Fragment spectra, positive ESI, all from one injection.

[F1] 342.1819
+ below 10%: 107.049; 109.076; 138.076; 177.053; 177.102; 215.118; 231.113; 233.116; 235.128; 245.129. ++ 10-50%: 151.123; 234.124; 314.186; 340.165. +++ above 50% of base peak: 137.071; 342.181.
Formula only (level 4): C19H23N3O3, [M+H]+. RT = 5.5 min.
Fragment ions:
107.049 C7H7O+
109.076 C6H9N2+
137.071 C7H9N2O+
151.123 C9H15N2+
177.102 C10H13N2O+
215.118 C13H15N2O+
231.113 C13H15N2O2+
233.116 C14H17O3+
234.124 C12H16N3O2+
314.186 C18H24N3O2+ (loss of CO)
342.181 precursor

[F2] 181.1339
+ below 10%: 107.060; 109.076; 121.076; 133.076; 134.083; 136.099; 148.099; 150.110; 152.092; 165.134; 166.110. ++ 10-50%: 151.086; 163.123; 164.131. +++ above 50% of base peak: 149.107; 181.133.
Ion formula C10H17N2O+; adduct and structure open. RT = 5.6 min.
Fragment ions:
121.076 C7H9N2+ (loss of C3H8O)
133.076 C8H9N2+ (loss of C2H8O)
149.107 C9H13N2+ (loss of CH4O)
151.086 C8H11N2O+ (loss of C2H6)
163.123 C10H15N2+ (loss of H2O)
164.131 C10H16N2+•
181.133 precursor

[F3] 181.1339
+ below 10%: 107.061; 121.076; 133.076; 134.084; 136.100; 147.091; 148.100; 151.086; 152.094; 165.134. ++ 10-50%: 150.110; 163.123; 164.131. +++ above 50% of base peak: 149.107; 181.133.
Ion formula C10H17N2O+; adduct and structure open. RT = 5.6 min.
Fragment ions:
121.076 C7H9N2+ (loss of C3H8O)
133.076 C8H9N2+ (loss of C2H8O)
149.107 C9H13N2+ (loss of CH4O)
151.086 C8H11N2O+ (loss of C2H6)
163.123 C10H15N2+ (loss of H2O)
164.131 C10H16N2+•
181.133 precursor

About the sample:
Species: Burkholderia
MS platform: impact
Run details: extract: ethyl acetate; medium: LB; strain: Burkholderia cenocepacia K56-2; genotype: wild type
Dataset: Burkholderia trimethoprim LB
Repository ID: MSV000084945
